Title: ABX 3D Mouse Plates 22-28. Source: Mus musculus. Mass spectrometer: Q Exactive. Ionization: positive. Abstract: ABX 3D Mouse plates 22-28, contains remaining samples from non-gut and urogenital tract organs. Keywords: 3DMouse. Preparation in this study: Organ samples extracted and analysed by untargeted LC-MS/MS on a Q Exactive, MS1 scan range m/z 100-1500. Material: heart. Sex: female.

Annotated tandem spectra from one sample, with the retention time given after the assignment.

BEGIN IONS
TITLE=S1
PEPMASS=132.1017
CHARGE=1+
72.9373 6
86.0964 70 C5H12N+ (CH2O2 lost)
87.0552 3
87.0996 2
90.0548 100 C3H8NO2+ (C3H6 lost)
91.0580 2
113.9636 3
114.0660 2
END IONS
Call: C6H14NO2+; most likely C6H13NO2 as [M+H]+. No structure assigned. Class: Carboxylic acids and derivatives. (p = 0.97). Elutes at 23 s.
Candidates for C6H13NO2 [M+H]+, with the chance of each: 2-(propan-2-ylamino)propanoic acid, CC(C)NC(C)C(=O)O: 5%; Leucine, CC(C)CC(N)C(=O)O: 5%; other: 90%

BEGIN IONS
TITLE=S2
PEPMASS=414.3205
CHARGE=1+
60.0812 10 C3H10N+
81.0699 4
85.0284 79 C4H5O2+
95.0853 3
97.1012 3
109.1011 3
119.0854 100 C9H11+
144.1017 4 C7H14NO2+
145.0495 5 C6H9O4+
414.3210 48 C23H44NO5+ (precursor)
END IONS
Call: acylcarnitine; CAR 16:1;O; C23H43NO5; [M+H]+. Elutes at 336 s.

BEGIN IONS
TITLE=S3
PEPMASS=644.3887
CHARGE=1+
71.0493 17 C4H7O+
81.0336 9 C5H5O+
86.0964 69 C5H12N+
99.0440 10 C5H7O2+
146.9816 63 C2H5NaO4P+
184.0732 20
461.3230 100 C26H46NaO5+ (C5H14NO4P lost)
462.3273 11
503.3696 9 C29H52NaO5+ (C2H8NO4P lost)
585.3161 36 C28H51NaO9P+ (C3H9N lost)
END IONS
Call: The ion is C31H60NNaO9P+. Class: Glycerophospholipids. (p = 1.00). Elutes at 436 s.

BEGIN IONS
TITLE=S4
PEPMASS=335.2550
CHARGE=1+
67.0546 7 C5H7+
95.0855 11 C7H11+
109.1017 7 C8H13+
335.2551 100 C19H36NaO3+ (precursor)
END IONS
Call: The ion is C19H36NaO3+. This ion alone may not settle the call. (p = 0.98). Elutes at 454 s.

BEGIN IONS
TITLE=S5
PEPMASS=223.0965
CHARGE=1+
57.0339 31 C3H5O+ (C9H10O3 lost)
81.0335 7 C5H5O+ (C7H10O3 lost)
84.9597 13
95.0491 7 C6H7O+ (C6H8O3 lost)
107.0490 100 C7H7O+ (C5H8O3 lost)
109.0282 26 C6H5O2+ (C6H10O2 lost)
163.0751 14 C10H11O2+ (C2H4O2 lost)
176.9795 10
199.9953 22
223.0952 31 C12H15O4+ (precursor)
END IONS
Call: The ion is C12H15O4+. (p = 1.00). Elutes at 187 s.

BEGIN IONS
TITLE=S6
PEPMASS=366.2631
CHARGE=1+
125.0961 20 C8H13O+
140.1436 20 C9H18N+
154.1223 11 C9H16NO+
163.1113 12 C11H15O+
275.1996 19 C18H27O2+ (C3H9NO2 lost)
292.2269 34 C18H30NO2+ (C3H6O2 lost)
306.2411 49
307.2253 60 C19H31O3+ (C2H5NO lost)
324.2528 29 C19H34NO3+ (C2H2O lost)
366.2631 100 C21H36NO4+ (precursor)
END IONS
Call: The ion is C21H36NO4+. (p = 0.99). Elutes at 419 s.

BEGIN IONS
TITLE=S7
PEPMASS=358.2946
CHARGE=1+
71.0857 100 C5H11+
83.0856 19 C6H11+
97.1012 75 C7H13+
99.0804 73 C6H11O+
107.0854 45 C8H11+
125.0959 90 C8H13O+
135.0801 34 C9H11O+
153.0911 15 C9H13O2+
217.1437 79 C11H21O4+ (C9H19N lost)
277.2156 18 C18H29O2+ (C2H11NO2 lost)
END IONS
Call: The ion is C20H40NO4+. Class: Fatty Acyls. (p = 0.91). Elutes at 410 s.

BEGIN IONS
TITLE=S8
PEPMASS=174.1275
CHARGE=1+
67.0546 9 C5H7+ (C7H9N lost)
71.0858 8 C5H11+ (C7H5N lost)
91.0541 11 C7H7+ (C5H9N lost)
109.1010 8 C8H13+ (C4H3N lost)
117.0705 7 C9H9+ (C3H7N lost)
131.0854 13 C10H11+ (C2H5N lost)
132.0803 10 C9H10N+ (C3H6 lost)
145.1006 7 C11H13+ (CH3N lost)
147.1165 8 C11H15+ (HCN lost)
174.1269 100 C12H16N+ (precursor)
END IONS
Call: The ion is C12H16N+. (p = 1.00). Elutes at 252 s.

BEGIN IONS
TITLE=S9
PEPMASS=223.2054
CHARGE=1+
55.0184 34 C3H3O+ (C12H24 lost)
55.0548 28 C4H7+ (C11H20O lost)
67.0546 36 C5H7+ (C10H20O lost)
81.0699 80 C6H9+ (C9H18O lost)
95.0853 44 C7H11+ (C8H16O lost)
97.1009 36 C7H13+ (C8H14O lost)
123.1165 28 C9H15+ (C6H12O lost)
125.0958 73 C8H13O+ (C7H14 lost)
141.1272 100 C9H17O+ (C6H10 lost)
223.2053 99 C15H27O+ (precursor)
END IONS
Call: The ion is C15H27O+. (p = 1.00). Elutes at 429 s.

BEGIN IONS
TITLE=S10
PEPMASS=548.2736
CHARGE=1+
104.1068 12 C5H14NO+
120.9659 30
176.9917 11 C3H7NaO5P+
195.0024 21 C3H9NaO6P+
407.2538 11
425.2645 12
487.2235 31
505.2326 100 C25H39NaO7P+ (C2H5N lost)
506.2378 14
548.2733 18 C27H44NNaO7P+ (precursor)
END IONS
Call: The ion is C27H44NNaO7P+. Class: Glycerophospholipids. (p = 0.96). Elutes at 360 s.

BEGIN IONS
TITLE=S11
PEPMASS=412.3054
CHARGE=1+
60.0812 14 C3H10N+
67.0546 3
69.0701 3
81.0699 7 C6H9+
85.0284 100 C4H5O2+
95.0855 8 C7H11+
109.1010 3
121.1008 3
145.0497 3
412.3094 49 C23H42NO5+ (precursor)
END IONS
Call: CAR 16:2;O, C23H41NO5, [M+H]+; acylcarnitine by its class-specific fragments. Elutes at 316 s.

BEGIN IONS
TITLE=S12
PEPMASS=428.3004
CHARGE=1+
67.0546 17 C5H7+
154.1224 68 C9H16NO+
165.1273 14 C11H17O+
222.9625 13
259.2055 52
276.2325 51 C18H30NO+ (C5H12O5 lost)
294.2419 18 C18H32NO2+ (C5H10O4 lost)
368.2778 100 C21H38NO4+ (C2H4O2 lost)
392.2787 15 C23H38NO4+ (2 H2O lost)
410.2890 86 C23H40NO5+ (H2O lost)
END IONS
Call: The ion is C23H42NO6+. (p = 0.93). Elutes at 314 s.

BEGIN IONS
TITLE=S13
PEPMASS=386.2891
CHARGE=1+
71.0858 41 C5H11+
81.0702 11 C6H9+
97.1011 54 C7H13+
99.0804 29 C6H11O+
107.0854 29 C8H11+
125.0960 71 C8H13O+
135.0804 13 C9H11O+
203.1269 56 C10H19O4+ (C11H21NO lost)
277.2163 15 C18H29O2+ (C3H11NO3 lost)
308.2575 100 C19H34NO2+ (C2H6O3 lost)
END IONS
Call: Ion formula probably C21H40NO5+. This ion alone may not settle the call. (p = 0.56). Elutes at 280 s.

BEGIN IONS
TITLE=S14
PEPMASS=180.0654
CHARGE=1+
65.0388 4
92.0493 16 C6H6N+ (C3H4O3 lost)
107.0495 3
120.0444 5 C7H6NO+ (C2H4O2 lost)
140.0681 4
148.0391 90 C8H6NO2+ (CH4O lost)
150.0552 3
166.0497 100 C8H8NO3+ (CH2 lost)
174.9846 25
180.0653 41 C9H10NO3+ (precursor)
END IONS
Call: Ion formula probably C9H10NO3+. (p = 0.68). Elutes at 186 s.

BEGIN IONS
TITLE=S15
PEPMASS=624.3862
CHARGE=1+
57.0703 3
86.0964 15 C5H12N+
87.0999 2
124.9998 7 C2H6O4P+
175.0603 2
184.0732 100 C5H15NO4P+
185.0766 24
186.0773 6
341.3042 6 C21H41O3+
441.3227 7
END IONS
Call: The ion is C30H59NO10P+. Class: Glycerophospholipids. (p = 0.99). Elutes at 422 s.

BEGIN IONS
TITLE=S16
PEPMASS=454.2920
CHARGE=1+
57.0703 11 C4H9+
62.0604 31 C2H8NO+
71.0859 4 C5H11+
95.0858 4
104.1068 11 C5H14NO+
184.0728 13 C5H15NO4P+
282.2785 6 C18H36NO+ (C3H9O6P lost)
313.2729 100 C19H37O3+ (C2H8NO4P lost)
314.2773 6
352.1852 4
END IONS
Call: The ion is C21H45NO7P+. Class: Glycerophospholipids. (p = 1.00). Elutes at 374 s.

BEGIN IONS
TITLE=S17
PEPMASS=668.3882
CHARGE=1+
86.0965 60 C5H12N+
87.0989 4
126.1161 4
126.9976 4
146.9815 70 C2H5NaO4P+
184.0733 100
185.0765 8
485.3234 60
486.3261 9
609.3154 9 C30H51NaO9P+ (C3H9N lost)
END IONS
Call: The ion is C33H60NNaO9P+. (p = 0.93). Elutes at 417 s.

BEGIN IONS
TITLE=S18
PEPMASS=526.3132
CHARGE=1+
57.0703 15
60.0448 10
71.0857 14
88.0393 48
95.0854 10 C7H11+
98.9840 11 H4O4P+
106.0497 33 C3H8NO3+
155.0103 29 C3H8O5P+
341.3048 100 C21H41O3+ (C3H8NO6P lost)
354.3009 10 C21H40NO3+ (C3H9O6P lost)
END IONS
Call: Level 3: C24H48NO9P | [M+H]+ | LPS 18:0 or isomer. Compound class: lysophosphatidylserine. Elutes at 433 s.

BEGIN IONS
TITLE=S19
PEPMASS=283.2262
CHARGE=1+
57.0703 22 C4H9+
81.0699 27 C6H9+
85.1012 85 C6H13+ (C11H18O3 lost)
95.0854 27 C7H11+ (C10H20O3 lost)
109.1009 13 C8H13+ (C9H18O3 lost)
113.0960 100 C7H13O+ (C10H18O2 lost)
121.1011 38 C9H13+ (C8H18O3 lost)
141.1271 19 C9H17O+ (C8H14O2 lost)
155.1065 68 C9H15O2+ (C8H16O lost)
251.1999 35 C16H27O2+ (CH4O lost)
END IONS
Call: The ion is C17H31O3+. (p = 1.00). Elutes at 427 s.

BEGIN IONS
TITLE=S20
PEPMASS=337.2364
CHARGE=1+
119.0853 40 C9H11+
133.1009 35 C10H13+
147.1165 37 C11H15+ (C9H18O4 lost)
161.1322 64 C12H17+ (C8H16O4 lost)
171.1165 36 C13H15+ (C7H18O4 lost)
203.1791 58 C15H23+ (C5H10O4 lost)
217.1947 34 C16H25+ (C4H8O4 lost)
227.1792 55 C17H23+ (C3H10O4 lost)
245.1892 100 C17H25O+ (C3H8O3 lost)
337.2366 34 C20H33O4+ (precursor)
END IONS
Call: The ion is C20H33O4+. (p = 1.00). Elutes at 324 s.
